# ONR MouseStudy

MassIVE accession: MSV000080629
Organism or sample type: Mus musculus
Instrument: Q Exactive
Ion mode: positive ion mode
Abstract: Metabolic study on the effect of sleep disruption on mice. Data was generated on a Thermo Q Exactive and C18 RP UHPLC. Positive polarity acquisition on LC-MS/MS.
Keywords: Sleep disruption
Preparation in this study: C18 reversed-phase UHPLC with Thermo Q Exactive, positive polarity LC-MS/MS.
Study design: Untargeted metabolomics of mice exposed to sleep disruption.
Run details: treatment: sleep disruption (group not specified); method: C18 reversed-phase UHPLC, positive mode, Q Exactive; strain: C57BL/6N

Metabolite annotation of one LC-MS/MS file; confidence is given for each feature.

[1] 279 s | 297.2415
    55.0547 (107) (C4H7+)
    67.0546 (507) (C5H7+)
    69.0702 (224) (C5H9+)
    71.0494 (150) (C4H7O+)
    79.0544 (128) (C6H7+)
    81.0701 (919) (C6H9+)
    83.0857 (174) (C6H11+)
    85.0649 (111) (C5H9O+)
    93.0699 (196) (C7H9+)
    95.0856 (999) (C7H11+)
    97.1012 (157) (C7H13+)
    105.0700 (98) (C8H9+ (C10H24O3 lost))
    107.0856 (198) (C8H11+ (C10H22O3 lost))
    109.1012 (569) (C8H13+ (C10H20O3 lost))
    119.0855 (104) (C9H11+ (C9H22O3 lost))
    121.1012 (334)
    123.1168 (299) (C9H15+ (C9H18O3 lost))
    133.1012 (131)
    135.1168 (222) (C10H15+ (C8H18O3 lost))
    137.1324 (130) (C10H17+ (C8H16O3 lost))
    147.1167 (150) (C11H15+ (C7H18O3 lost))
    149.1325 (118) (C11H17+ (C7H16O3 lost))
    161.1326 (163) (C12H17+ (C6H16O3 lost))
    243.2107 (127) (C18H27+ (3 H2O lost))
    261.2210 (319) (C18H29O+ (2 H2O lost))
    279.2314 (821) (C18H31O2+ (H2O lost))
    280.2348 (195)
    297.2417 (186) (C18H33O3+ precursor)
Best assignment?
The ion is C18H33O3+.

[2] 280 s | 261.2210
    67.0546 (184) (C5H7+ (C13H22O lost))
    69.0702 (95) (C5H9+ (C13H20O lost))
    79.0544 (149) (C6H7+ (C12H22O lost))
    81.0701 (319) (C6H9+ (C12H20O lost))
    91.0542 (93) (C7H7+ (C11H22O lost))
    93.0699 (249) (C7H9+ (C11H20O lost))
    95.0856 (270) (C7H11+ (C11H18O lost))
    105.0700 (158) (C8H9+ (C10H20O lost))
    107.0856 (204) (C8H11+ (C10H18O lost))
    109.1012 (154) (C8H13+ (C10H16O lost))
    119.0855 (183) (C9H11+ (C9H18O lost))
    121.1012 (471)
    128.0706 (111)
    131.0855 (133) (C10H11+ (C8H18O lost))
    133.1011 (222)
    135.1169 (302) (C10H15+ (C8H14O lost))
    145.1012 (132) (C11H13+ (C7H16O lost))
    147.1168 (247) (C11H15+ (C7H14O lost))
    149.1324 (136) (C11H17+ (C7H12O lost))
    159.1168 (127) (C12H15+ (C6H14O lost))
    161.1326 (219) (C12H17+ (C6H12O lost))
    173.1326 (131) (C13H17+ (C5H12O lost))
    175.1480 (78) (C13H19+ (C5H10O lost))
    187.1482 (82) (C14H19+ (C4H10O lost))
    200.0917 (100)
    225.1324 (190)
    243.2106 (287) (C18H27+ (H2O lost))
    261.2209 (999) (C18H29O+ precursor)
Best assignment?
The ion is C18H29O+.

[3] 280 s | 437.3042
    81.0700 (422) (C6H9+)
    93.0699 (270) (C7H9+)
    95.0855 (708) (C7H11+)
    105.0699 (294) (C8H9+)
    107.0855 (442) (C8H11+)
    109.1012 (315) (C8H13+)
    119.0855 (592) (C9H11+)
    121.1011 (413)
    131.0855 (302) (C10H11+)
    133.1011 (454)
    135.1167 (275) (C10H15+)
    145.1011 (706) (C11H13+)
    147.1167 (448) (C11H15+)
    149.1325 (297) (C11H17+)
    157.1012 (239) (C12H13+)
    159.1169 (717) (C12H15+)
    161.1325 (422) (C12H17+)
    163.1481 (275) (C12H19+)
    171.1168 (455) (C13H15+)
    173.1324 (773) (C13H17+)
    175.1481 (581) (C13H19+)
    185.1324 (356) (C14H17+)
    187.1480 (999) (C14H19+)
    189.1637 (359) (C14H21+)
    199.1480 (425) (C15H19+)
    201.1636 (640) (C15H21+)
    419.2940 (357) (C29H39O2+ (H2O lost))
    437.3051 (729) (C29H41O3+ precursor)
What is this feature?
The ion is C29H41O3+.

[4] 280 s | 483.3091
    81.0701 (250) (C6H9+)
    95.0856 (490) (C7H11+)
    107.0856 (311) (C8H11+)
    109.1012 (261) (C8H13+)
    119.0855 (351) (C9H11+)
    121.1012 (296)
    133.1012 (296)
    135.1168 (202) (C10H15+)
    145.1012 (356) (C11H13+)
    147.1169 (327) (C11H15+)
    157.1012 (240) (C12H13+)
    159.1169 (999) (C12H15+)
    161.1326 (503) (C12H17+)
    171.1168 (278) (C13H15+)
    173.1326 (344) (C13H17+)
    175.1481 (378) (C13H19+)
    183.1168 (227)
    185.1325 (458) (C14H17+)
    187.1481 (320) (C14H19+)
    189.1273 (243)
    199.1481 (259) (C15H19+)
    203.1431 (382) (C14H19O+)
    217.1589 (215) (C15H21O+)
    231.1381 (314)
    233.1537 (194)
    419.2950 (184)
    437.3058 (267)
    465.3003 (215)
Annotation?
Level 3: related to the [M+H]+ ion of a known compound, C#CCOC(=O)C1(C)CCC2(C)CCC3(C)C(=C2C1)CC(=O)C1C2(C)CCC(OC(C)=O)C(C)(C)C2CCC13C, with -C5H8 (-68.0626 Da). (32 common, 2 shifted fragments) Formula C30H42O5, [M+H]+. The scaffold is a hypothesis.

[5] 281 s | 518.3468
    55.0547 (237) (C4H7+)
    95.0855 (272) (C7H11+)
    107.0855 (211) (C8H11+)
    109.1012 (337) (C8H13+)
    119.0854 (252) (C9H11+)
    135.1168 (273) (C10H15+)
    145.1011 (263) (C11H13+)
    147.1168 (270) (C11H15+)
    149.0962 (999) (C10H13O+)
    159.1169 (287) (C12H15+)
    161.1326 (231) (C12H17+)
    173.1325 (295) (C13H17+)
    175.1481 (750) (C13H19+)
    185.1324 (388) (C14H17+)
    187.1482 (359) (C14H19+)
    199.1481 (358) (C15H19+)
    217.1588 (290) (C15H21O+)
    221.1536 (270) (C14H21O2+)
    233.1536 (323) (C15H21O2+)
    245.1537 (235) (C16H21O2+)
    419.2945 (255) (C29H39O2+ (CH9NO4 lost))
    431.2466 (225)
    437.3049 (591) (C29H41O3+ (CH7NO3 lost))
    455.3154 (936) (C29H43O4+ (CH5NO2 lost))
    456.3189 (329)
    483.3105 (558) (C30H43O5+ (H2O + NH3 lost))
    501.3206 (852) (C30H45O6+ (NH3 lost))
    502.3247 (293)
Annotation?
C30H48NO6+; most likely C30H44O6 as [M+NH4]+. No structure assigned.

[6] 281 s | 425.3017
    81.0700 (327) (C6H9+)
    93.0699 (155) (C7H9+)
    95.0855 (422) (C7H11+)
    105.0699 (176) (C8H9+)
    107.0856 (322) (C8H11+)
    109.1012 (218) (C8H13+)
    119.0855 (289) (C9H11+)
    121.1012 (203)
    133.1011 (274)
    135.1167 (225) (C10H15+)
    145.1010 (132) (C11H13+)
    147.1167 (222) (C11H15+)
    149.1326 (272) (C11H17+)
    159.1169 (264) (C12H15+)
    161.1325 (603) (C12H17+)
    163.1482 (812) (C12H19+)
    171.1168 (153) (C13H15+)
    173.1325 (280) (C13H17+)
    175.1481 (999) (C13H19+)
    176.1517 (138)
    177.1637 (244) (C13H21+)
    185.1324 (158) (C14H17+)
    187.1480 (193) (C14H19+)
    189.1637 (677) (C14H21+)
    190.1671 (118)
    203.1432 (222) (C14H19O+)
    231.1379 (165) (C15H19O2+ (C13H22O lost))
    425.3048 (134) (C28H41O3+ precursor)
Best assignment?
The ion is C28H41O3+.

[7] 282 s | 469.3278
    81.0701 (388) (C6H9+)
    93.0700 (254) (C7H9+)
    95.0855 (999) (C7H11+)
    105.0699 (199) (C8H9+)
    107.0855 (509) (C8H11+)
    109.1012 (547) (C8H13+)
    111.0805 (244) (C7H11O+)
    119.0856 (344) (C9H11+)
    121.1012 (485)
    123.1168 (467) (C9H15+)
    133.1012 (325)
    135.1168 (535) (C10H15+)
    145.1013 (249) (C11H13+)
    147.1168 (423) (C11H15+)
    149.0962 (378) (C10H13O+)
    149.1326 (441) (C11H17+)
    159.1169 (538) (C12H15+)
    161.1325 (460) (C12H17+)
    173.1325 (292) (C13H17+)
    175.1483 (362) (C13H19+)
    185.1324 (265) (C14H17+)
    187.1485 (280) (C14H19+)
    189.1637 (255) (C14H21+)
    199.1477 (223) (C15H19+)
    201.1640 (244) (C15H21+)
    275.1633 (216) (C17H23O3+ (C13H22O lost))
    355.2637 (259) (C24H35O2+ (C6H10O2 lost))
    451.3211 (182) (C30H43O3+ (H2O lost))
Which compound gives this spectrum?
The ion is C30H45O4+. Class: Prenol lipids.

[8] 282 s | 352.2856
    81.0701 (108) (C6H9+)
    85.0650 (149) (C5H9O+)
    95.0855 (131) (C7H11+)
    107.0853 (118) (C8H11+)
    109.1012 (119) (C8H13+)
    121.1012 (152)
    133.1011 (126)
    147.1168 (144) (C11H15+)
    149.1325 (104) (C11H17+)
    151.1118 (175) (C10H15O+)
    159.1168 (157) (C12H15+ (C9H23NO3 lost))
    161.1326 (96) (C12H17+ (C9H21NO3 lost))
    173.1324 (119) (C13H17+ (C8H21NO3 lost))
    199.1481 (93)
    225.1639 (86)
    239.1375 (131)
    248.1430 (88)
    261.1317 (80)
    270.1372 (164)
    271.2053 (121) (C19H27O+ (C2H11NO2 lost))
    279.1429 (87)
    281.2260 (364) (C21H29+ (H9NO3 lost))
    282.2292 (94)
    299.2363 (999) (C21H31O+ (2 H2O + NH3 lost))
    300.2394 (227)
    317.2473 (697) (C21H33O2+ (H2O + NH3 lost))
    318.2511 (208)
    352.2851 (294) (C21H38NO3+ precursor)
Identity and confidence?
C21H38NO3+; most likely C21H34O3 as [M+NH4]+. No structure assigned. Class: Steroids and steroid derivatives.
Candidates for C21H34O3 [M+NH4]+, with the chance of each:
  5alpha-pregnan-3alpha,11beta-diol-20-one, CC(=O)C1CCC2C3CCC4CC(O)CCC4(C)C3C(O)CC12C (14%)
  CC(=O)C1CCC2C3CC(O)C4CC(O)CCC4(C)C3CCC12C (10%)
  3alpha,12alpha-Dihydroxy-5beta-pregnan-20-one, CC(=O)C1CCC2C3CCC4CC(O)CCC4(C)C3CC(O)C12C (4%)
  CC(=O)C1(O)CCC2C3CCC4CC(O)CCC4(C)C3CCC21C (4%)
  something else (68%)

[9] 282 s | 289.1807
    67.0546 (190) (C5H7+)
    69.0702 (185) (C5H9+)
    81.0701 (405) (C6H9+)
    83.0857 (163) (C6H11+)
    91.0544 (119) (C7H7+ (C11H18O3 lost))
    93.0700 (214) (C7H9+ (C11H16O3 lost))
    95.0856 (564) (C7H11+ (C11H14O3 lost))
    105.0700 (141) (C8H9+ (C10H16O3 lost))
    107.0856 (321) (C8H11+ (C10H14O3 lost))
    109.1012 (339) (C8H13+ (C10H12O3 lost))
    111.0806 (115) (C7H11O+ (C11H14O2 lost))
    119.0855 (191) (C9H11+ (C9H14O3 lost))
    121.1012 (999)
    123.0805 (539) (C8H11O+ (C10H14O2 lost))
    123.1168 (152) (C9H15+ (C9H10O3 lost))
    133.1012 (232)
    147.1168 (143) (C11H15+ (C7H10O3 lost))
    151.0755 (218) (C9H11O2+ (C9H14O lost))
    159.1169 (189) (C12H15+ (C6H10O3 lost))
    165.1638 (299) (C12H21+ (C6H4O3 lost))
    169.0861 (561) (C9H13O3+ (C9H12 lost))
    189.1638 (306) (C14H21+ (C4H4O3 lost))
    207.1749 (156) (C14H23O+ (C4H2O2 lost))
    225.1640 (440) (C17H21+ (CH2O2 + H2O lost))
    243.1744 (161) (C17H23O+ (CH2O2 lost))
    271.1694 (837) (C18H23O2+ (H2O lost))
    272.1731 (175)
    289.1795 (671) (C18H25O3+ precursor)
Which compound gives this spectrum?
The ion is C18H25O3+.

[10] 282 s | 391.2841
    81.0700 (103) (C6H9+)
    95.0855 (105) (C7H11+)
    107.0855 (112) (C8H11+)
    109.1012 (112) (C8H13+)
    119.0855 (77) (C9H11+)
    121.1012 (80)
    133.1011 (84)
    145.1012 (657) (C11H13+)
    146.1044 (79)
    147.1167 (131) (C11H15+)
    149.1325 (244) (C11H17+)
    159.1169 (103) (C12H15+)
    161.1325 (89) (C12H17+)
    199.1480 (135) (C15H19+ (C9H20O4 lost))
    201.1636 (120) (C15H21+ (C9H18O4 lost))
    213.1637 (117) (C16H21+ (C8H18O4 lost))
    215.1795 (158) (C16H23+ (C8H16O4 lost))
    227.1792 (77) (C17H23+ (C7H16O4 lost))
    245.1535 (72) (C16H21O2+ (C8H18O2 lost))
    309.2569 (999) (C23H33+ (CH6O4 lost))
    310.2602 (277)
    319.2415 (82) (C24H31+ (H8O4 lost))
    337.2522 (230) (C24H33O+ (3 H2O lost))
    338.2556 (70)
    355.2632 (556) (C24H35O2+ (2 H2O lost))
    356.2665 (170)
    373.2737 (246) (C24H37O3+ (H2O lost))
    374.2770 (71)
Best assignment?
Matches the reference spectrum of 12-Ketolithocholic acid. Formula C24H38O4, ion [M+H]+, structure CC(CCC(=O)O)C1CCC2C3CCC4CC(O)CCC4(C)C3CC(=O)C12C. Belongs to Steroids and steroid derivatives.

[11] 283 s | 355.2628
    81.0701 (89) (C6H9+)
    93.0699 (51) (C7H9+)
    95.0855 (69) (C7H11+)
    107.0855 (92) (C8H11+)
    109.1011 (72) (C8H13+)
    119.0854 (47) (C9H11+)
    121.1012 (70)
    133.1012 (58)
    145.1012 (655) (C11H13+)
    146.1045 (68)
    147.1168 (94) (C11H15+)
    149.1326 (261) (C11H17+)
    159.1169 (75) (C12H15+ (C12H20O2 lost))
    161.1327 (57) (C12H17+ (C12H18O2 lost))
    163.1482 (56) (C12H19+ (C12H16O2 lost))
    185.1325 (42) (C14H17+ (C10H18O2 lost))
    199.1480 (115) (C15H19+ (C9H16O2 lost))
    201.1635 (58) (C15H21+ (C9H14O2 lost))
    213.1637 (85) (C16H21+ (C8H14O2 lost))
    215.1796 (87) (C16H23+ (C8H12O2 lost))
    227.1790 (63) (C17H23+ (C7H12O2 lost))
    245.1533 (80) (C16H21O2+ (C8H14 lost))
    259.1685 (44) (C17H23O2+ (C7H12 lost))
    309.2569 (999) (C23H33+ (CH2O2 lost))
    310.2603 (290)
    337.2520 (142) (C24H33O+ (H2O lost))
    338.2565 (44)
    355.2633 (776) (C24H35O2+ precursor)
Best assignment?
The ion is C24H35O2+. Class: Steroids and steroid derivatives. Possibly formed in the source.

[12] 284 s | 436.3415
    81.0701 (357) (C6H9+)
    93.0699 (237) (C7H9+)
    95.0855 (534) (C7H11+)
    107.0853 (291) (C8H11+)
    109.1014 (320) (C8H13+)
    119.0854 (411) (C9H11+)
    121.1012 (360)
    133.1013 (368)
    135.1170 (222) (C10H15+)
    145.1012 (699) (C11H13+)
    147.1173 (351) (C11H15+)
    149.1330 (311) (C11H17+)
    159.1170 (427) (C12H15+)
    161.1323 (294) (C12H17+)
    163.1484 (252) (C12H19+)
    173.1329 (332) (C13H17+)
    175.1485 (335) (C13H19+)
    185.1323 (258) (C14H17+)
    187.1484 (456) (C14H19+)
    199.1483 (288) (C15H19+)
    201.1642 (357) (C15H21+)
    309.2570 (999) (C23H33+ (C3H13NO4 lost))
    337.2534 (227) (C24H33O+ (C2H13NO3 lost))
    355.2639 (746) (C24H35O2+ (C2H11NO2 lost))
    356.2675 (237)
    373.2737 (810) (C24H37O3+ (C2H9NO lost))
    391.2834 (313) (C24H39O4+ (C2H7N lost))
    436.3431 (596) (C26H46NO4+ precursor)
What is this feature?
The ion is C26H46NO4+. Class: Steroids and steroid derivatives.

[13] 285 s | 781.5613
    81.0700 (52) (C6H9+)
    95.0855 (53) (C7H11+)
    107.0855 (42) (C8H11+)
    109.1012 (53) (C8H13+)
    121.1012 (40)
    145.1012 (325) (C11H13+)
    147.1167 (53) (C11H15+)
    149.1324 (128) (C11H17+)
    159.1167 (38)
    161.1324 (42) (C12H17+)
    199.1479 (66) (C15H19+)
    201.1638 (57) (C15H21+)
    213.1638 (55) (C16H21+)
    215.1795 (90) (C16H23+)
    227.1794 (42) (C17H23+)
    245.1535 (50) (C16H21O2+)
    309.2569 (999) (C23H33+)
    310.2602 (183)
    319.2418 (86) (C24H31+)
    327.2678 (39)
    337.2520 (250) (C24H33O+)
    338.2559 (55)
    355.2633 (782) (C24H35O2+)
    356.2665 (179)
    373.2738 (881) (C24H37O3+)
    374.2771 (186)
    391.2849 (249) (C24H39O4+)
    392.2878 (60)
What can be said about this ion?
The ion is C48H77O8+. Class: Steroids and steroid derivatives.

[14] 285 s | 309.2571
    67.0546 (25) (C5H7+)
    81.0700 (60) (C6H9+)
    83.0857 (29) (C6H11+)
    93.0699 (49) (C7H9+)
    95.0855 (66) (C7H11+)
    105.0699 (36) (C8H9+)
    107.0855 (70) (C8H11+)
    109.1013 (44) (C8H13+)
    113.0597 (44)
    119.0855 (35) (C9H11+ (C14H22 lost))
    121.1012 (42)
    131.0856 (23) (C10H11+ (C13H22 lost))
    133.1012 (32)
    135.1167 (29) (C10H15+ (C13H18 lost))
    145.1012 (504) (C11H13+ (C12H20 lost))
    146.1045 (66)
    147.1168 (78) (C11H15+ (C12H18 lost))
    149.1326 (184) (C11H17+ (C12H16 lost))
    159.1168 (58) (C12H15+ (C11H18 lost))
    161.1326 (68) (C12H17+ (C11H16 lost))
    163.1479 (23) (C12H19+ (C11H14 lost))
    187.1482 (25) (C14H19+ (C9H14 lost))
    199.1481 (90) (C15H19+ (C8H14 lost))
    201.1637 (106) (C15H21+ (C8H12 lost))
    213.1638 (80) (C16H21+ (C7H12 lost))
    215.1795 (87) (C16H23+ (C7H10 lost))
    227.1794 (72) (C17H23+ (C6H10 lost))
    309.2569 (999) (C23H33+ precursor)
What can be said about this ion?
The ion is C23H33+. Possibly formed in the source.

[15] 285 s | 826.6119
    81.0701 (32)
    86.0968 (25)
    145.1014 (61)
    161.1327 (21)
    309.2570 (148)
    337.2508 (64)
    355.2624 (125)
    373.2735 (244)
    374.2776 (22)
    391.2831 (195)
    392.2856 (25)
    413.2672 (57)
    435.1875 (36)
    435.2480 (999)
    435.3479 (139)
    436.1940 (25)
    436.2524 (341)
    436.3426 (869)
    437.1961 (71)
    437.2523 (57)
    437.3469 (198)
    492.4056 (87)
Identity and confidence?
Unknown.

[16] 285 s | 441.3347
    81.0701 (497) (C6H9+)
    93.0699 (293) (C7H9+)
    95.0856 (999) (C7H11+)
    105.0699 (321) (C8H9+)
    107.0855 (573) (C8H11+)
    109.1012 (468) (C8H13+)
    119.0856 (483) (C9H11+)
    121.1012 (545)
    123.1169 (232)
    133.1012 (497)
    135.1168 (395) (C10H15+)
    145.1012 (353) (C11H13+)
    147.1168 (449) (C11H15+)
    149.0961 (353)
    149.1326 (326) (C11H17+)
    159.1170 (441) (C12H15+)
    161.1326 (396) (C12H17+)
    163.1482 (430) (C12H19+)
    173.1326 (432) (C13H17+)
    175.1483 (461) (C13H19+)
    177.1639 (268) (C13H21+)
    187.1482 (366) (C14H19+)
    189.1639 (314) (C14H21+)
    201.1637 (288) (C15H21+)
    203.1795 (281) (C15H23+)
    205.1588 (311) (C14H21O+)
    423.3232 (283)
    441.3388 (351) (C29H45O3+ precursor)
What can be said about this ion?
Level 3: related to the [M+H-H2O]+ ion of Asiatic Acid, CC1CCC2(C(=O)O)CCC3(C)C(=CCC4C5(C)CC(O)C(O)C(C)(CO)C5CCC43C)C2C1C, with -CH2O (-30.0106 Da). 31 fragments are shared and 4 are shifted. That gives C29H45O3+. The scaffold is a hypothesis.

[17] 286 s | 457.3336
    81.0701 (506) (C6H9+)
    93.0699 (286) (C7H9+)
    95.0856 (953) (C7H11+)
    107.0855 (590) (C8H11+)
    109.1012 (550) (C8H13+)
    119.0856 (565) (C9H11+)
    121.1012 (572)
    133.1012 (531)
    135.1169 (411) (C10H15+)
    145.1012 (337) (C11H13+)
    147.1169 (620) (C11H15+)
    149.0962 (999) (C10H13O+)
    149.1326 (470) (C11H17+)
    159.1169 (443) (C12H15+)
    161.1326 (606) (C12H17+)
    163.1482 (448) (C12H19+)
    173.1325 (456) (C13H17+)
    175.1481 (501) (C13H19+)
    177.1639 (260)
    185.1326 (416)
    187.1482 (565) (C14H19+)
    189.1637 (549) (C14H21+)
    193.1223 (290)
    199.1480 (297) (C15H19+)
    201.1636 (349) (C15H21+)
    203.1796 (281) (C15H23+)
    233.1535 (369)
    291.1948 (263)
Best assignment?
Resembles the [M+H]+ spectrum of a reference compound (CC(=CCCC(C)C1CCC2(C)C3=CCC4C(C)(C)C(=O)CCC4(C)C3CCC12C)C(=O)O, m/z 455.3520); the precursor differs by +O -CH2. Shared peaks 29, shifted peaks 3. Ion C29H45O4+, neutral C29H44O4. The scaffold is a hypothesis.

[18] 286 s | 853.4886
    53.0391 (62) (C4H5+)
    69.0338 (90) (C4H5O+)
    81.0337 (219) (C5H5O+)
    81.0700 (53) (C6H9+)
    85.0285 (143) (C4H5O2+)
    95.0857 (88) (C7H11+)
    97.0285 (285) (C5H5O2+)
    99.0440 (101) (C5H7O2+)
    107.0854 (46) (C8H11+)
    109.0285 (999) (C6H5O2+)
    109.1013 (82) (C8H13+)
    110.0317 (43)
    119.0856 (47) (C9H11+)
    121.1012 (62)
    127.0390 (973) (C6H7O3+)
    135.1171 (70) (C10H15+)
    147.1168 (43) (C11H15+)
    159.1170 (43) (C12H15+)
    161.1328 (41) (C12H17+)
    169.0497 (169) (C8H9O4+)
    187.0602 (534) (C8H11O5+)
    189.1641 (53) (C14H21+)
    229.0709 (157) (C10H13O6+)
    247.0813 (286) (C10H15O7+)
    309.2566 (43) (C23H33+)
    373.2735 (46) (C24H37O3+)
    439.3571 (62) (C30H47O2+)
    457.3664 (42) (C30H49O3+)
What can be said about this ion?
C45H73O15+; most likely C45H72O15 as [M+H]+. No structure assigned.

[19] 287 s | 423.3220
    81.0700 (664) (C6H9+)
    93.0699 (337) (C7H9+)
    95.0855 (999) (C7H11+)
    105.0700 (374) (C8H9+)
    107.0856 (480) (C8H11+)
    109.1012 (574) (C8H13+)
    119.0856 (430) (C9H11+)
    121.1012 (586)
    133.1012 (507)
    135.1168 (352) (C10H15+)
    145.1013 (483) (C11H13+)
    147.1168 (537) (C11H15+)
    149.0962 (542) (C10H13O+)
    149.1326 (302) (C11H17+)
    157.1015 (286) (C12H13+)
    159.1170 (515) (C12H15+)
    161.1327 (460) (C12H17+)
    173.1326 (410) (C13H17+)
    175.1484 (458) (C13H19+)
    185.1326 (363) (C14H17+)
    187.1483 (435) (C14H19+)
    189.1276 (316) (C13H17O+)
    189.1640 (317) (C14H21+)
    201.1632 (354) (C15H21+)
    203.1794 (318) (C15H23+)
    205.1589 (305) (C14H21O+)
    405.3134 (318) (C29H41O+ (H2O lost))
    423.3190 (466)
Annotation?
The ion is C29H43O2+. Class: Prenol lipids.

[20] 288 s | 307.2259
    67.0546 (195) (C5H7+)
    69.0703 (151) (C5H9+)
    79.0545 (163) (C6H7+)
    81.0701 (343) (C6H9+)
    83.0858 (140) (C6H11+)
    91.0543 (239) (C7H7+)
    93.0699 (288) (C7H9+)
    95.0856 (347) (C7H11+)
    105.0700 (171) (C8H9+)
    107.0856 (248) (C8H11+)
    109.1012 (202) (C8H13+ (C11H18O3 lost))
    119.0856 (297) (C9H11+ (C10H20O3 lost))
    121.1013 (254)
    131.0857 (205) (C10H11+ (C9H20O3 lost))
    133.1012 (373)
    135.0807 (166) (C9H11O+ (C10H20O2 lost))
    135.1168 (175) (C10H15+ (C9H16O3 lost))
    145.1014 (194) (C11H13+ (C8H18O3 lost))
    147.1168 (215) (C11H15+ (C8H16O3 lost))
    149.0962 (199) (C10H13O+ (C9H18O2 lost))
    159.1171 (223) (C12H15+ (C7H16O3 lost))
    163.1118 (135) (C11H15O+ (C8H16O2 lost))
    173.1325 (148) (C13H17+ (C6H14O3 lost))
    257.1900 (150) (C18H25O+ (CH6O2 lost))
    275.2002 (999) (C18H27O2+ (CH4O lost))
    276.2036 (228)
    289.2159 (152) (C19H29O2+ (H2O lost))
    307.2264 (209) (C19H31O3+ precursor)
Identity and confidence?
The ion is C19H31O3+.
Candidates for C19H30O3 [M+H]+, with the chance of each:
  CCC=CCC1C(=O)C=CC1CCCCCCCC(=O)OC (10%)
  something else (90%)

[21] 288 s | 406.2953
    95.0855 (28)
    107.0855 (27)
    109.1012 (25)
    119.0856 (30)
    133.1012 (28)
    145.1012 (126) (C11H13+)
    147.1168 (329) (C11H15+)
    148.1201 (35)
    159.1169 (42) (C12H15+)
    161.1326 (52) (C12H17+)
    165.1275 (68) (C11H17O+)
    197.1326 (28)
    199.1482 (55) (C15H19+)
    211.1482 (42) (C16H19+ (C8H21NO4 lost))
    213.1639 (50) (C16H21+ (C8H19NO4 lost))
    229.1588 (30)
    243.1376 (29)
    307.2415 (88) (C23H31+ (CH9NO4 lost))
    308.2447 (26)
    325.2524 (743) (C23H33O+ (CH7NO3 lost))
    326.2558 (206)
    335.2364 (89) (C24H31O+ (H9NO3 lost))
    353.2476 (215) (C24H33O2+ (2 H2O + NH3 lost))
    354.2511 (70)
    371.2583 (999) (C24H35O3+ (H2O + NH3 lost))
    372.2617 (304)
    389.2688 (186) (C24H37O4+ (NH3 lost))
    390.2724 (56)
Which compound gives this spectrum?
C24H40NO4+; most likely C24H36O4 as [M+NH4]+. No structure assigned. Class: Steroids and steroid derivatives.
Candidates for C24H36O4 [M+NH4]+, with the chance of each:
  3,12-Diketocholanic acid, CC(CCC(=O)O)C1CCC2C3CCC4CC(=O)CCC4(C)C3CC(=O)C12C (45%)
  3,7-Diketocholanic acid, CC(CCC(=O)O)C1CCC2C3C(=O)CC4CC(=O)CCC4(C)C3CCC12C (7%)
  something else (48%)

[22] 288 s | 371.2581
    81.0701 (60) (C6H9+)
    93.0700 (54) (C7H9+)
    95.0856 (72) (C7H11+)
    105.0699 (100) (C8H9+)
    107.0856 (96) (C8H11+)
    109.1013 (52) (C8H13+)
    119.0855 (90) (C9H11+)
    121.1012 (55)
    133.1012 (93)
    145.1012 (375) (C11H13+)
    147.1169 (999) (C11H15+)
    148.1202 (119)
    157.1011 (54) (C12H13+)
    159.1170 (110) (C12H15+)
    161.1326 (121) (C12H17+)
    165.1275 (121) (C11H17O+)
    197.1323 (85) (C15H17+ (C9H18O3 lost))
    199.1481 (147) (C15H19+ (C9H16O3 lost))
    211.1482 (113) (C16H19+ (C8H16O3 lost))
    213.1639 (104) (C16H21+ (C8H14O3 lost))
    268.2632 (75)
    307.2415 (166) (C23H31+ (CH2O2 + H2O lost))
    325.2524 (920) (C23H33O+ (CH2O2 lost))
    326.2558 (244)
    335.2368 (135) (C24H31O+ (2 H2O lost))
    353.2476 (192) (C24H33O2+ (H2O lost))
    354.2507 (67)
    371.2583 (305) (C24H35O3+ precursor)
Annotation?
The ion is C24H35O3+. Class: Steroids and steroid derivatives.
